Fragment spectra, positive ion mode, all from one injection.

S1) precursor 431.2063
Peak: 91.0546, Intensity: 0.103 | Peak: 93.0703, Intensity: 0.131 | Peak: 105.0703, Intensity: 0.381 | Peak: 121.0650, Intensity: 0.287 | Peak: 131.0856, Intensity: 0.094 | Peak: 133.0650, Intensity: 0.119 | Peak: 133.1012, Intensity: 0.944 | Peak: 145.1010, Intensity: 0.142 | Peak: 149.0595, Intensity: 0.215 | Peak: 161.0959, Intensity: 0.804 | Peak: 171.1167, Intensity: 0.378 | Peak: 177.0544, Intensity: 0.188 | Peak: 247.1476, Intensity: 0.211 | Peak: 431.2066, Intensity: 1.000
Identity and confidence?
Ion C24H31O7+, likely [M+H]+ of C24H30O7; structure open. Confidence 0.80. Collision energy 27.5.
Peak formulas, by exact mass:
m/z 431.2066 C24H31O7+ (precursor)
m/z 247.1476 C19H19+
m/z 177.0544 C10H9O3+
m/z 171.1167 C13H15+
m/z 161.0959 C11H13O+
m/z 149.0595 C9H9O2+
m/z 145.1010 C11H13+
m/z 133.1012 C10H13+
m/z 133.0650 C9H9O+
m/z 131.0856 C10H11+
m/z 121.0650 C8H9O+
m/z 105.0703 C8H9+
m/z 93.0703 C7H9+
m/z 91.0546 C7H7+

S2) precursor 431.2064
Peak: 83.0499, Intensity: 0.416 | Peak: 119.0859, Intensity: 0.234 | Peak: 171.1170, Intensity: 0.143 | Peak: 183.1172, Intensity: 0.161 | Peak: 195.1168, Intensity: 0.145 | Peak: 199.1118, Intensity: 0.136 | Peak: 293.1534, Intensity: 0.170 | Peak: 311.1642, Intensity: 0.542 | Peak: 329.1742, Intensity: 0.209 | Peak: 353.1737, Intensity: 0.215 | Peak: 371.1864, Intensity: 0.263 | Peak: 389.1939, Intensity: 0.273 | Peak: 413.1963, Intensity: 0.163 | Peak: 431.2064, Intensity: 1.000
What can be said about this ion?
The ion is C24H31O7+. Confidence 1.00. Collision energy 27.5.
Peak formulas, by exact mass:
m/z 431.2064 C24H31O7+ (precursor)
m/z 413.1963 C24H29O6+
m/z 371.1864 C22H27O5+
m/z 329.1742 C20H25O4+
m/z 311.1642 C20H23O3+
m/z 293.1534 C20H21O2+
m/z 199.1118 C14H15O+
m/z 195.1168 C15H15+
m/z 183.1172 C14H15+
m/z 171.1170 C13H15+
m/z 119.0859 C9H11+
m/z 83.0499 C5H7O+

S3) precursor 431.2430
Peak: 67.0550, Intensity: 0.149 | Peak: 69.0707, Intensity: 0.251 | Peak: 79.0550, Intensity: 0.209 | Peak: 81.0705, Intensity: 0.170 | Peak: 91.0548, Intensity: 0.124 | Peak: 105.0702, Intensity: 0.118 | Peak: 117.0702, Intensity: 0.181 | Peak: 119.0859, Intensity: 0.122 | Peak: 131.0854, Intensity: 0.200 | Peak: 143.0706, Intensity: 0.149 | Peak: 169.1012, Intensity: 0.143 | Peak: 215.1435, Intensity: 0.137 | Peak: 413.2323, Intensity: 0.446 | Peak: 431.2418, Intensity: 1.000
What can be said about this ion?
The ion is C25H35O6+. Confidence 1.00. Collision energy 27.5.
Peak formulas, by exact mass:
m/z 431.2418 C25H35O6+ (precursor)
m/z 413.2323 C25H33O5+
m/z 215.1435 C15H19O+
m/z 169.1012 C13H13+
m/z 143.0706 C7H11O3+
m/z 131.0854 C10H11+
m/z 119.0859 C9H11+
m/z 117.0702 C9H9+
m/z 105.0702 C8H9+
m/z 91.0548 C7H7+
m/z 81.0705 C6H9+
m/z 79.0550 C6H7+
m/z 69.0707 C5H9+
m/z 67.0550 C5H7+

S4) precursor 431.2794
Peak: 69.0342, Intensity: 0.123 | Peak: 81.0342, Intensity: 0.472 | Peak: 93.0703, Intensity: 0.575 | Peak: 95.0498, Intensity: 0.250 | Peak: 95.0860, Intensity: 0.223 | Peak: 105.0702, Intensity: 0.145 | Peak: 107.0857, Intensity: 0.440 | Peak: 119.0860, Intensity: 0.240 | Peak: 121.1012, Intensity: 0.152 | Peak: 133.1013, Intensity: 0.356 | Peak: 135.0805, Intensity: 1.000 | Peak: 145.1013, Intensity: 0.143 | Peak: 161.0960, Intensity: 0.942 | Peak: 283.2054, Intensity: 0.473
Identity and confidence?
Ion C26H39O5+, likely [M+H]+ of C26H38O5; structure open. Likely class: Prenol lipids. Confidence 0.85. Collision energy 27.5.
Peak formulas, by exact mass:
m/z 283.2054 C20H27O+
m/z 161.0960 C11H13O+
m/z 145.1013 C11H13+
m/z 135.0805 C9H11O+
m/z 133.1013 C10H13+
m/z 121.1012 C9H13+
m/z 119.0860 C9H11+
m/z 107.0857 C8H11+
m/z 105.0702 C8H9+
m/z 95.0860 C7H11+
m/z 95.0498 C6H7O+
m/z 93.0703 C7H9+
m/z 81.0342 C5H5O+
m/z 69.0342 C4H5O+

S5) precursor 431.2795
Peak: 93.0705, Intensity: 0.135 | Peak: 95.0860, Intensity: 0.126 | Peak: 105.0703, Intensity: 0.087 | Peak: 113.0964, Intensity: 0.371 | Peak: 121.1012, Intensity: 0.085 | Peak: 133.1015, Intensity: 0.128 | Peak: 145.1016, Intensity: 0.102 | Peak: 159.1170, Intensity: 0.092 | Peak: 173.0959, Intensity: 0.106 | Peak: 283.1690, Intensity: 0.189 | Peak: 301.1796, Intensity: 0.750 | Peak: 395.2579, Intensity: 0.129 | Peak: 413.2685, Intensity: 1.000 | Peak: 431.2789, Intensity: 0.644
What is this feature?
The ion is C26H39O5+. Confidence 0.97. Collision energy 27.5.
Peak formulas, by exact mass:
m/z 431.2789 C26H39O5+ (precursor)
m/z 413.2685 C26H37O4+
m/z 395.2579 C26H35O3+
m/z 301.1796 C19H25O3+
m/z 283.1690 C19H23O2+
m/z 173.0959 C12H13O+
m/z 159.1170 C12H15+
m/z 145.1016 C11H13+
m/z 133.1015 C10H13+
m/z 121.1012 C9H13+
m/z 113.0964 C7H13O+
m/z 105.0703 C8H9+
m/z 95.0860 C7H11+
m/z 93.0705 C7H9+

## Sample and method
Source given for the study: Taxus wallichiana var. chinensis
Mass spectrometer: Q Exactive
Data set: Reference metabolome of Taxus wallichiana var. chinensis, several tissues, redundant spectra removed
